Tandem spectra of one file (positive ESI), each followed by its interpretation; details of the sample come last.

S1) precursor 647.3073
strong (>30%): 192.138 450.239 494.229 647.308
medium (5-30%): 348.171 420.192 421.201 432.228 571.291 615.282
Likely formula C35H42N4O8 ([M+H]+, ion C35H43N4O8+). Class: Tetrapyrroles and derivatives. Observed at 489 s.
Peak assignments: 647.308 precursor; 615.282 C34H39N4O7+ loss of CH4O; 494.229 C27H32N3O6+; 450.239 C26H32N3O4+; 432.228 C26H30N3O3+; 420.192 C24H26N3O4+; 348.171 C21H22N3O2+; 192.138 C12H18NO+

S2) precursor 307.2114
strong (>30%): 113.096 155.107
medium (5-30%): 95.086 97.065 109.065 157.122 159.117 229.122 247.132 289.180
Likely formula C15H30O6 ([M+H]+, ion C15H31O6+). Observed at 493 s.
Structure candidates for C15H30O6 [M+H]+, most likely first: 2-[2-[2-(2-hydroxyethoxy)ethoxy]ethoxy]ethyl heptanoate, CCCCCCC(=O)OCCOCCOCCOCCO 44%; none of these 56%
Peak assignments: 159.117 C12H15+; 157.122 C9H17O2+; 155.107 C9H15O2+; 113.096 C7H13O+; 109.065 C7H9O+; 97.065 C6H9O+; 95.086 C7H11+

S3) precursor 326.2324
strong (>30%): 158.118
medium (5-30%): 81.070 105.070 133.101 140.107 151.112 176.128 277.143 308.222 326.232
The ion is C18H32NO4+. Observed at 494 s.
Peak assignments: 326.232 precursor; 308.222 C18H30NO3+ loss of H2O; 176.128 C8H18NO3+; 158.118 C8H16NO2+; 151.112 C10H15O+; 140.107 C8H14NO+; 105.070 C8H9+; 81.070 C6H9+

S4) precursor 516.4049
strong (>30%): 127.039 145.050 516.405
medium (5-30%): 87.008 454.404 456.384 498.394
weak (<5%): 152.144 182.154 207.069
Level 4: C32H54NO4+. Observed at 495 s.
Peak assignments: 516.405 precursor; 498.394 C32H52NO3+ loss of H2O; 456.384 C30H50NO2+ loss of C2H4O2; 454.404 C31H52NO+ loss of CH2O3; 152.144 C10H18N+; 145.050 C6H9O4+; 127.039 C6H7O3+; 87.008 C3H3O3+

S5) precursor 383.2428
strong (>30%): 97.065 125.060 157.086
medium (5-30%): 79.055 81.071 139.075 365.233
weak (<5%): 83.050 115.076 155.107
The ion is C21H35O6+. Observed at 497 s.
Peak assignments: 365.233 C21H33O5+ loss of H2O; 157.086 C8H13O3+; 155.107 C9H15O2+; 139.075 C8H11O2+; 125.060 C7H9O2+; 115.076 C6H11O2+; 97.065 C6H9O+; 83.050 C5H7O+; 81.071 C6H9+; 79.055 C6H7+

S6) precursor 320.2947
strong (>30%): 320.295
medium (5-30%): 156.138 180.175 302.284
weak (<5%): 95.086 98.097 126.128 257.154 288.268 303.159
The ion is C21H38NO+. Observed at 502 s.
Peak assignments: 320.295 precursor; 302.284 C21H36N+ loss of H2O; 288.268 C20H34N+ loss of CH4O; 180.175 C12H22N+; 156.138 C9H18NO+; 126.128 C8H16N+; 98.097 C6H12N+; 95.086 C7H11+

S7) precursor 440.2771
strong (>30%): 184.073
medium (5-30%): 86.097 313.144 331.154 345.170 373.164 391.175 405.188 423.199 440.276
Likely formula C20H42NO7P ([M+H]+, ion C20H43NO7P+). Observed at 517 s.
Peak assignments: 440.276 precursor; 184.073 C5H15NO4P+; 86.097 C5H12N+

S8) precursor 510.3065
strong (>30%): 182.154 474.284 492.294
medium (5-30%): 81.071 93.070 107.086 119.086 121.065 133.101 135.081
The ion is C27H44NO8+. Observed at 522 s.
Peak assignments: 182.154 C11H20NO+; 135.081 C9H11O+; 121.065 C8H9O+; 119.086 C9H11+; 107.086 C8H11+; 93.070 C7H9+; 81.071 C6H9+

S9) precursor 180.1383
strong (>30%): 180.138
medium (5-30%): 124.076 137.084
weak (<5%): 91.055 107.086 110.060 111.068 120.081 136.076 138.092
The ion is C11H18NO+. Observed at 522 s.
Peak assignments: 180.138 precursor; 138.092 C8H12NO+ loss of C3H6; 137.084 C8H11NO+•; 136.076 C8H10NO+ loss of C3H8; 124.076 C7H10NO+ loss of C4H8; 120.081 C8H10N+ loss of C3H8O; 110.060 C6H8NO+ loss of C5H10; 107.086 C8H11+ loss of C3H7NO

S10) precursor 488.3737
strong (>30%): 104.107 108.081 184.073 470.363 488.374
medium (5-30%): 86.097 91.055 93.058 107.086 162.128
Level 4: C30H50NO4+. Observed at 530 s.
Peak assignments: 488.374 precursor; 470.363 C30H48NO3+ loss of H2O; 184.073 C9H12O4+•; 162.128 C11H16N+; 108.081 C7H10N+; 107.086 C8H11+; 104.107 C5H14NO+; 93.058 C6H7N+•; 91.055 C7H7+; 86.097 C5H12N+

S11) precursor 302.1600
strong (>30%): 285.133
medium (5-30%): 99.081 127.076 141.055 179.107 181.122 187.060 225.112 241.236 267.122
Likely formula C14H20O6 ([M+NH4]+, ion C14H24NO6+). Observed at 532 s.
Peak assignments: 285.133 C14H21O6+ loss of NH3; 225.112 C12H17O4+ loss of C2H7NO2; 187.060 C8H11O5+; 181.122 C11H17O2+; 179.107 C11H15O2+; 141.055 C7H9O3+; 127.076 C7H11O2+; 99.081 C6H11O+

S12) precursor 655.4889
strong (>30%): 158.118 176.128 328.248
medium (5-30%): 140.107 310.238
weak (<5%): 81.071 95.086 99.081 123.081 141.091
The ion is C36H67N2O8+. Observed at 535 s.
Peak assignments: 328.248 C18H34NO4+; 310.238 C18H32NO3+; 176.128 C8H18NO3+; 158.118 C8H16NO2+; 140.107 C8H14NO+

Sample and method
Source given for the study: environmental samples
Mass spectrometer: Q Exactive
Material: seawater dissolved organic matter
Extract: solid-phase extraction, PPL cartridge
Setting: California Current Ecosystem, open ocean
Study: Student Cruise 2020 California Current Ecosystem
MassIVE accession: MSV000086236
